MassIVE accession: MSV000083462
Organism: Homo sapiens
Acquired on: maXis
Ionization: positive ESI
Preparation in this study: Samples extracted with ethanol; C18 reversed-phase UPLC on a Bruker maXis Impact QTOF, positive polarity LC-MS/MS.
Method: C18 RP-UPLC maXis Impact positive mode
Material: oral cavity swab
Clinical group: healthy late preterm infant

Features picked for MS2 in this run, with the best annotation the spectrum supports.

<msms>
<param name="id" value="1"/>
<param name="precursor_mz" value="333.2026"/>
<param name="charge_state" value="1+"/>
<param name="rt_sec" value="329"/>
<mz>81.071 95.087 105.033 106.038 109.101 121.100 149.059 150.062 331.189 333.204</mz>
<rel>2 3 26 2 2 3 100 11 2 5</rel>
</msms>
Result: Ion formula C18H30NaO4+; adduct and structure open. Another ion of the same compound would help confirm this. Estimated probability 0.95.
Peak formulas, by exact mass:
  105.033 C7H5O+
  149.059 C9H9O2+
  333.204 C18H30NaO4+ (precursor)

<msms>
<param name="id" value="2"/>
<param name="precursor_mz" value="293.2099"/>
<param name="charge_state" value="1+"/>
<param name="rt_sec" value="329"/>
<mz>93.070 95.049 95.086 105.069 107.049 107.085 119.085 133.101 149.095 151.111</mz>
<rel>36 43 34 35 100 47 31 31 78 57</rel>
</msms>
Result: Ion formula C18H29O3+; adduct and structure open. Estimated probability 1.00.
Peak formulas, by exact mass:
  93.070 C7H9+
  95.049 C6H7O+
  95.086 C7H11+
  105.069 C8H9+
  107.049 C7H7O+
  107.085 C8H11+
  119.085 C9H11+
  133.101 C10H13+
  149.095 C10H13O+
  151.111 C10H15O+

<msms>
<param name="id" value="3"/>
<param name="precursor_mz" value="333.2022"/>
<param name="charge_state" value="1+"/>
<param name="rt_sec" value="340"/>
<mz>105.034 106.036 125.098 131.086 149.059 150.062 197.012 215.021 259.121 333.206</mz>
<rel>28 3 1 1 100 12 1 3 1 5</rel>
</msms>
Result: Ion formula C18H30NaO4+; adduct and structure open. Another ion of the same compound would help confirm this. Estimated probability 0.96.
Peak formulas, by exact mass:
  105.034 C7H5O+
  149.059 C9H9O2+
  333.206 C18H30NaO4+ (precursor)

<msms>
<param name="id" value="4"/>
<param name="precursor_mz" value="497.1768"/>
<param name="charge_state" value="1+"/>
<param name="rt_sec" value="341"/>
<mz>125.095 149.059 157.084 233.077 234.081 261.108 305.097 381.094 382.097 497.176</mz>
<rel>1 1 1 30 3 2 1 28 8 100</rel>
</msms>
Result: C25H30NaO9+; most likely C25H30O9 as [M+Na]+. No structure assigned. Likely class: Benzene and substituted derivatives. Estimated probability 0.92.
Peak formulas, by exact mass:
  149.059 C9H9O2+
  157.084 C6H14NaO3+
  233.077 C11H14NaO4+
  261.108 C13H18NaO4+
  305.097 C14H18NaO6+
  381.094 C19H18NaO7+
  497.176 C25H30NaO9+ (precursor)

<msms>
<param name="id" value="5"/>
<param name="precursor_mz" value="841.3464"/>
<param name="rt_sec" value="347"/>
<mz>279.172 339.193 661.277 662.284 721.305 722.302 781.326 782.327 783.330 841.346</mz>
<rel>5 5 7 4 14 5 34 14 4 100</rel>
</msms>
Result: Unassigned.

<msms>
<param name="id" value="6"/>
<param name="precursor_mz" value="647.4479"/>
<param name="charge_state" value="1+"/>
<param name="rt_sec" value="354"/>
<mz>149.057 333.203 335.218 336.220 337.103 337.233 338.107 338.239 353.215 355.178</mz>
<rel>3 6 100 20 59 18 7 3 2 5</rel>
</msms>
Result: Ion formula C36H64NaO8+; adduct and structure open. Estimated probability 0.98.
Peak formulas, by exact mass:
  333.203 C18H30NaO4+
  335.218 C18H32NaO4+
  337.233 C18H34NaO4+

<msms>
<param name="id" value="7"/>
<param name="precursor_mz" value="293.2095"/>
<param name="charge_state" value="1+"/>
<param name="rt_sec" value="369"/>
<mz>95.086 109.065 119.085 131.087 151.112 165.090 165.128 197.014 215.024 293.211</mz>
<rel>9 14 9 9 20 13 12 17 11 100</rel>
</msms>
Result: Ion formula C18H29O3+; adduct and structure open. Estimated probability 0.98.
Peak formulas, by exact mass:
  109.065 C7H9O+
  119.085 C9H11+
  151.112 C10H15O+
  165.090 C10H13O2+
  165.128 C11H17O+
  293.211 C18H29O3+ (precursor)

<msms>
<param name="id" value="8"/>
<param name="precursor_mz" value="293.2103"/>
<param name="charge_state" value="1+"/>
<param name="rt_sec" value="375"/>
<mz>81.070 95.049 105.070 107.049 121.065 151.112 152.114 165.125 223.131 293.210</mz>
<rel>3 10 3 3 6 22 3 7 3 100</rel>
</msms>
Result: Ion formula C18H29O3+; adduct and structure open. Estimated probability 1.00.
Peak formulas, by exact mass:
  81.070 C6H9+
  95.049 C6H7O+
  105.070 C8H9+
  107.049 C7H7O+
  121.065 C8H9O+
  151.112 C10H15O+
  293.210 C18H29O3+ (precursor)

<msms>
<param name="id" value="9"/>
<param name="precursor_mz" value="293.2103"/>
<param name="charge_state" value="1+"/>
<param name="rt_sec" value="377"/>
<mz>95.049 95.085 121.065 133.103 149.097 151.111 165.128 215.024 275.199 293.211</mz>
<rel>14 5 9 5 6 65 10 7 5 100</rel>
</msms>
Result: Ion formula C18H29O3+; adduct and structure open. Estimated probability 1.00.
Peak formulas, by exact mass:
  95.049 C6H7O+
  95.085 C7H11+
  121.065 C8H9O+
  149.097 C10H13O+
  151.111 C10H15O+
  165.128 C11H17O+
  293.211 C18H29O3+ (precursor)

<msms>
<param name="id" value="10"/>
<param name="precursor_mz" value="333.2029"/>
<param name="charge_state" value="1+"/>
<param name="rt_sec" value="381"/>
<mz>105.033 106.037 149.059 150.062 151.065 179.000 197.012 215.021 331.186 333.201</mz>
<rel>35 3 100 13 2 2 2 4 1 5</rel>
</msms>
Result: Ion formula C18H30NaO4+; adduct and structure open. Another ion of the same compound would help confirm this. Estimated probability 0.96.
Peak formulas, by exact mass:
  105.033 C7H5O+
  149.059 C9H9O2+
  333.201 C18H30NaO4+ (precursor)

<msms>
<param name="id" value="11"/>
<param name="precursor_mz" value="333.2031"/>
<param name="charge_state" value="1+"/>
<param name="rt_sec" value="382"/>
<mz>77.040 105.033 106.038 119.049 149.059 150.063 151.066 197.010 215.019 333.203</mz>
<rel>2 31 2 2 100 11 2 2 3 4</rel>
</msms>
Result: Ion formula C18H30NaO4+; adduct and structure open. Another ion of the same compound would help confirm this. Estimated probability 0.92.
Peak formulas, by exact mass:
  105.033 C7H5O+
  149.059 C9H9O2+
  333.203 C18H30NaO4+ (precursor)

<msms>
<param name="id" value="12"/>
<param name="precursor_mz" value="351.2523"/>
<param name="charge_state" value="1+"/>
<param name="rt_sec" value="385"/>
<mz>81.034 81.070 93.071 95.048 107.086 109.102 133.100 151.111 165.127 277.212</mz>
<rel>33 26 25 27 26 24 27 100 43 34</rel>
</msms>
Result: Ion formula C21H35O4+; adduct and structure open. Estimated probability 1.00.
Peak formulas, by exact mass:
  81.034 C5H5O+
  81.070 C6H9+
  109.102 C8H13+
  151.111 C10H15O+
  165.127 C11H17O+
